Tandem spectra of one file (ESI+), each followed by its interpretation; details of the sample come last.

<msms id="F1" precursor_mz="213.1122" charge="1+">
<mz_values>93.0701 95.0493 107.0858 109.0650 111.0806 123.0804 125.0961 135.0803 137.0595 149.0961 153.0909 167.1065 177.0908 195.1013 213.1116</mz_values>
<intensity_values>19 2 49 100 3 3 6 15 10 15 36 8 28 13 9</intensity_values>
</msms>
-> Fragments: 153.0909 C9H13O2+, 109.0650 C7H9O+, 107.0858 C8H11+. Ion formula C11H17O4+; adduct and structure open. RT = 3.7 min

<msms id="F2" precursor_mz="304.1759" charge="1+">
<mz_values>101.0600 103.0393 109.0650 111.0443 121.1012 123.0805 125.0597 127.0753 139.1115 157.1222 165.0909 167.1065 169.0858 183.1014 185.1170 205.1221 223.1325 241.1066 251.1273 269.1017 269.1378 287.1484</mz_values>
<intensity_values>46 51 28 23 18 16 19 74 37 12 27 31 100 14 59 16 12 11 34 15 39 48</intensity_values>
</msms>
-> Peaks explained: 185.1170 C10H17O3+, 169.0858 C9H13O3+, 127.0753 C7H11O2+, 103.0393 C4H7O3+. Likely formula C14H22O6 ([M+NH4]+, ion C14H26NO6+). RT = 3.5 min

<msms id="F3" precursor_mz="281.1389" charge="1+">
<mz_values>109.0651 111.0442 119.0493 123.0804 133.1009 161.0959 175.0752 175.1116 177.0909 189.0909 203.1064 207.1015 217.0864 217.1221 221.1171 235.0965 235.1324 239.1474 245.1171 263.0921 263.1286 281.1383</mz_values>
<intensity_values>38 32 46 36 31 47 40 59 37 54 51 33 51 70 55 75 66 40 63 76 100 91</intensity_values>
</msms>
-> Assigned ions: 263.1286 C15H19O4+, 235.1324 C14H19O3+, 235.0965 C13H15O4+, 217.1221 C14H17O2+. Ion formula C15H21O5+; adduct and structure open. RT = 3.7 min

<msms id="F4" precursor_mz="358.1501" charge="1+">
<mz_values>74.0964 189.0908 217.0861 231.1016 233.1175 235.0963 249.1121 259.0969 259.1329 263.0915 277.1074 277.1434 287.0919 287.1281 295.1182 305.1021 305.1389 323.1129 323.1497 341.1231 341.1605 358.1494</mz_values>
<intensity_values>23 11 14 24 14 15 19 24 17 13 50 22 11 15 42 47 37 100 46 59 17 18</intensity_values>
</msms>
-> Ion formula C16H24NO8+; adduct and structure open. RT = 3.6 min

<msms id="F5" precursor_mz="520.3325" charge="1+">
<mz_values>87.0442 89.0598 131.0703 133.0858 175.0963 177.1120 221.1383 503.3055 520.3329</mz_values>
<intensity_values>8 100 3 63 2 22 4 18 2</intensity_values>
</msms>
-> undecaethylene glycol, C22H46O12, [M+NH4]+, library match (level 2). SMILES OCCOCCOCCOCCOCCOCCOCCOCCOCCOCCOCCO. RT = 3.5 min

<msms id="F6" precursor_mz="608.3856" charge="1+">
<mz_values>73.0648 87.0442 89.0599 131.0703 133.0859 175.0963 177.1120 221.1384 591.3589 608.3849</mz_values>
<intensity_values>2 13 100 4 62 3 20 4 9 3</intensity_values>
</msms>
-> Fragment formulas: 177.1120 C8H17O4+, 133.0859 C6H13O3+, 89.0599 C4H9O2+, 87.0442 C4H7O2+. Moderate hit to HO-PEG13-OH, OCCOCCOCCOCCOCCOCCOCCOCCOCCOCCOCCOCCOCCO; C26H54O14 as [M+NH4]+. The formula is firmer than the structure. RT = 3.6 min

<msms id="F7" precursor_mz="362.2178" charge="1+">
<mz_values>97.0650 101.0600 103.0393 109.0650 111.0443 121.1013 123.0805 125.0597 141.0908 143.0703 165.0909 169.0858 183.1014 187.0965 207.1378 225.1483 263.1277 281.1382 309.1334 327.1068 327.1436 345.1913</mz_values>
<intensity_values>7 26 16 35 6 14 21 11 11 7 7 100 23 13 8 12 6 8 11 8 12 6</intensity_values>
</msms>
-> Main product ions: 169.0858 C9H13O3+, 109.0650 C7H9O+, 101.0600 C5H9O2+. Likely formula C17H28O7 ([M+NH4]+, ion C17H32NO7+). RT = 3.7 min

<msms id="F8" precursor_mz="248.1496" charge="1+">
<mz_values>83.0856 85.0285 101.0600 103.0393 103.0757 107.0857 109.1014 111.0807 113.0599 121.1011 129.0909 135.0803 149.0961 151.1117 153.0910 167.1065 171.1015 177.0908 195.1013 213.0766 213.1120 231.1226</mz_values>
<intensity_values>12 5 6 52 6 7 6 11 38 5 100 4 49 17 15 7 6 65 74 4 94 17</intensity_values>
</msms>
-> Assigned ions: 213.1120 C11H17O4+, 195.1013 C11H15O3+, 129.0909 C7H13O2+. Ion formula C11H22NO5+; adduct and structure open. RT = 3.5 min

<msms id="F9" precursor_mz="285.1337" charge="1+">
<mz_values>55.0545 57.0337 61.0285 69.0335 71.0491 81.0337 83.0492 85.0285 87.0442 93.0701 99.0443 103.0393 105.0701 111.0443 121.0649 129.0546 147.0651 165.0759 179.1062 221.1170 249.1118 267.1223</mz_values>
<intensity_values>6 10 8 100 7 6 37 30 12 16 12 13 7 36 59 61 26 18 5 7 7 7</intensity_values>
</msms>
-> Main product ions: 129.0546 C6H9O3+, 121.0649 C8H9O+, 111.0443 C6H7O2+, 85.0285 C4H5O2+, 83.0492 C5H7O+, 69.0335 C4H5O+. Ion formula C14H21O6+; adduct and structure open. RT = 3.6 min

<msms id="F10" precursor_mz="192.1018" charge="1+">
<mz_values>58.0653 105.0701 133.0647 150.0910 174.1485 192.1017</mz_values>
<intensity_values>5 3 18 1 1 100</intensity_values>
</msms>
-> Assigned ions: 133.0647 C9H9O+, 105.0701 C8H9+, 58.0653 C3H8N+. Ion formula C11H14NO2+; adduct and structure open. RT = 3.6 min

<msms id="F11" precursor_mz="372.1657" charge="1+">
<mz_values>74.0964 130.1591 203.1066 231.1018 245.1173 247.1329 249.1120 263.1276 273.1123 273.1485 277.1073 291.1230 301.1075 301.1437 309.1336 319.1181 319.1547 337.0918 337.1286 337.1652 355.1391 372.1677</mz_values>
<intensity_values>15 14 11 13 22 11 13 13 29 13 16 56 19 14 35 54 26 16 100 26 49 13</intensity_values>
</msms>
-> Likely formula C17H22O8 ([M+NH4]+, ion C17H26NO8+). RT = 3.7 min

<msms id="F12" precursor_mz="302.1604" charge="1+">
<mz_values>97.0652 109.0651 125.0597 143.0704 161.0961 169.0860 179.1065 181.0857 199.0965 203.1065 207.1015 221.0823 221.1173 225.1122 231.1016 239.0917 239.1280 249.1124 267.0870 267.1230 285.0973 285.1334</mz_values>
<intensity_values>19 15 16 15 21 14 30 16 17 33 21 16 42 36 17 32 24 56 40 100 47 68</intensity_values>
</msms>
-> Ion formula C14H24NO6+; adduct and structure open. RT = 3.6 min

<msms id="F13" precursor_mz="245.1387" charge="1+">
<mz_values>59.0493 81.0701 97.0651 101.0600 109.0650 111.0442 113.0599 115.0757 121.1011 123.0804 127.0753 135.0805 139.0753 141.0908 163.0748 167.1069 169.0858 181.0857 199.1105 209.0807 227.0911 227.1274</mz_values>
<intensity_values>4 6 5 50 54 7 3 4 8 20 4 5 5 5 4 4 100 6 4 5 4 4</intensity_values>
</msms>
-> Fragments: 169.0858 C9H13O3+, 109.0650 C7H9O+, 101.0600 C5H9O2+. Ion formula C12H21O5+; adduct and structure open. RT = 3.5 min

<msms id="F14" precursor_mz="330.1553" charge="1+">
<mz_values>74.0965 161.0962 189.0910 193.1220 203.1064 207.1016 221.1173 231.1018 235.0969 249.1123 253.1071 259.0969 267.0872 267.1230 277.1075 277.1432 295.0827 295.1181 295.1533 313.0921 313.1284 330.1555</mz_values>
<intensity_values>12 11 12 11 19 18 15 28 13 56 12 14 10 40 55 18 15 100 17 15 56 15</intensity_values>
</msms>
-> Likely formula C15H20O7 ([M+NH4]+, ion C15H24NO7+). RT = 3.6 min

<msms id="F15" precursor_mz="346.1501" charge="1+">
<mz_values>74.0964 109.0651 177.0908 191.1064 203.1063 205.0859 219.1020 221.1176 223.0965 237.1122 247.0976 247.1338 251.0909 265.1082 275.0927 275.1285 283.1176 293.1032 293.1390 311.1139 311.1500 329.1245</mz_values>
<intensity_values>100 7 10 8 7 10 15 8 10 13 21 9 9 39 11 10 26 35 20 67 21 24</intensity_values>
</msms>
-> Ion formula C15H24NO8+; adduct and structure open. RT = 3.5 min

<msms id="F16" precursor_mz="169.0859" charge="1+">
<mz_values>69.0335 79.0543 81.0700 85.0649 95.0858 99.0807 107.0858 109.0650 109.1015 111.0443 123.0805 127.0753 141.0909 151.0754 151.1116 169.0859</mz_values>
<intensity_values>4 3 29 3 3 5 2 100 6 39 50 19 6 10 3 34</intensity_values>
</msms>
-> Fragment formulas: 123.0805 C8H11O+, 111.0443 C6H7O2+, 109.0650 C7H9O+. Ion formula C9H13O3+; adduct and structure open. RT = 3.7 min

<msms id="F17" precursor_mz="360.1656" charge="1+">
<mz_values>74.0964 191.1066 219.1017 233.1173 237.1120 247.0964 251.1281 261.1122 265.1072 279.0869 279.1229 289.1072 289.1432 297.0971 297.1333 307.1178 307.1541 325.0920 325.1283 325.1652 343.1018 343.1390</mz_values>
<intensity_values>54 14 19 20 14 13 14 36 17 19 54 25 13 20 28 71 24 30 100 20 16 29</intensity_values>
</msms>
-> Main product ions: 343.1390 C16H23O8+, 325.1283 C16H21O7+, 307.1178 C16H19O6+, 297.1333 C15H21O6+, 279.1229 C15H19O5+, 261.1122 C15H17O4+. Ion formula C16H26NO8+; adduct and structure open. RT = 3.6 min

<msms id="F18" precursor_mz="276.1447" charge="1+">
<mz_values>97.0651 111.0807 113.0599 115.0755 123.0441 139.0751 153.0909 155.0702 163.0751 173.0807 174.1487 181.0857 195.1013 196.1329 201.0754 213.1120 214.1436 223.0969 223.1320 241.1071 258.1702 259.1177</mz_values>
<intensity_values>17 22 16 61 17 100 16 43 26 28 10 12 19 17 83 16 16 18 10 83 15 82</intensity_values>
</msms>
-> Likely formula C12H18O6 ([M+NH4]+, ion C12H22NO6+). RT = 3.5 min

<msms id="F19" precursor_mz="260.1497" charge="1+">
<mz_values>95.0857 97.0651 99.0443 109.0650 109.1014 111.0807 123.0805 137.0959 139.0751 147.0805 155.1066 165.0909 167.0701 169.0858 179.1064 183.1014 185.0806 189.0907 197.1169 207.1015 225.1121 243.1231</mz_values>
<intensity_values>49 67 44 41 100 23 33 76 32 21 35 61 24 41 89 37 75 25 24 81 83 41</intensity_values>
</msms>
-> Main product ions: 225.1121 C12H17O4+, 207.1015 C12H15O3+, 185.0806 C9H13O4+, 179.1064 C11H15O2+, 137.0959 C9H13O+, 109.1014 C8H13+. Ion formula C12H22NO5+; adduct and structure open. RT = 3.5 min

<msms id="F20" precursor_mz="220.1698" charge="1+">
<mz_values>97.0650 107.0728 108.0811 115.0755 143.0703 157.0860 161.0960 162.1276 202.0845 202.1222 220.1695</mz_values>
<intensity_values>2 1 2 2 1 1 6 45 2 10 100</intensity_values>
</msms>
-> Likely formula C14H21NO ([M+H]+, ion C14H22NO+). RT = 3.5 min.
Structure candidates for C14H21NO [M+H]+, most likely first: CC(=O)CC(C)NC(C)Cc1ccccc1, p=0.18; other, p=0.82

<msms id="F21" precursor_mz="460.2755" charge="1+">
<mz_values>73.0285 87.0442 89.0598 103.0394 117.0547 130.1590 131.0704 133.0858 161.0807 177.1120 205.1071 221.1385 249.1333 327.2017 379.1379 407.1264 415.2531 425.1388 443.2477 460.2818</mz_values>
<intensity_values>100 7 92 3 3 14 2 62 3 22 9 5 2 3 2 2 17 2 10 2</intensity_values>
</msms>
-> Likely formula C19H38O11 ([M+NH4]+, ion C19H42NO11+). RT = 3.7 min.
Structure candidates for C19H38O11 [M+NH4]+, most likely first: O=COCCOCCOCCOCCOCCOCCOCCOCCOCCO (in silico), p=0.21; other, p=0.79

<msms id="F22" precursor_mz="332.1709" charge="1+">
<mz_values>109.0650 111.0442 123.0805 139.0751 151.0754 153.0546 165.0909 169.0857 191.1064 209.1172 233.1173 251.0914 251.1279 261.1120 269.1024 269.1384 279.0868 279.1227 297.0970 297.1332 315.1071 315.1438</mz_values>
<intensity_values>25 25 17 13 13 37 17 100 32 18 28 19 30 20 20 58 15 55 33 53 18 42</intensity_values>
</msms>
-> Ion formula C15H26NO7+; adduct and structure open. RT = 3.5 min

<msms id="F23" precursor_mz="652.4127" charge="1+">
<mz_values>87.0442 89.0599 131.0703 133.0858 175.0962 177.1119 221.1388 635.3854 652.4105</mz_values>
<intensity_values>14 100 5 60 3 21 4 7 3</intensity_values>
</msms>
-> Level 3: C28H58O15 | [M+NH4]+ | HO-PEG14-OH or isomer | OCCOCCOCCOCCOCCOCCOCCOCCOCCOCCOCCOCCOCCOCCO. RT = 3.7 min

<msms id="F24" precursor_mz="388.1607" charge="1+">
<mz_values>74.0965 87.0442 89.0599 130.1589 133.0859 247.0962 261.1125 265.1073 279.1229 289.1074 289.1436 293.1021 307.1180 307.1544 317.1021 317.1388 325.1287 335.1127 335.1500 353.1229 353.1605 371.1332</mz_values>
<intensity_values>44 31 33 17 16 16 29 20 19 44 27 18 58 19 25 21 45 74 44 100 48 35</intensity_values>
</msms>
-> Ion formula C17H26NO9+; adduct and structure open. RT = 3.6 min

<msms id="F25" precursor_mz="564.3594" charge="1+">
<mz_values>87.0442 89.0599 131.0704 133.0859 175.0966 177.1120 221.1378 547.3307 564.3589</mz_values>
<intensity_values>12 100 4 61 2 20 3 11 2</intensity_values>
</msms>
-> Main product ions: 177.1120 C8H17O4+, 133.0859 C6H13O3+, 89.0599 C4H9O2+, 87.0442 C4H7O2+. Neutral formula C24H50O13 ([M+NH4]+); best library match dodecaethylene glycol, SMILES OCCOCCOCCOCCOCCOCCOCCOCCOCCOCCOCCOCCO. Compound class: Organic oxygen compounds > Organooxygen compounds. RT = 3.7 min

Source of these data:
Species named by the depositors: Cyanobacteria
Acquired on: Q Exactive
Study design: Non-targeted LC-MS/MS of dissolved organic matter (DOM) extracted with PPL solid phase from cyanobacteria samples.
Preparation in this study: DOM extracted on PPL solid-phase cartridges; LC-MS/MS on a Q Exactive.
Material: dissolved organic matter PPL extract
Extract: PPL solid phase extraction
Data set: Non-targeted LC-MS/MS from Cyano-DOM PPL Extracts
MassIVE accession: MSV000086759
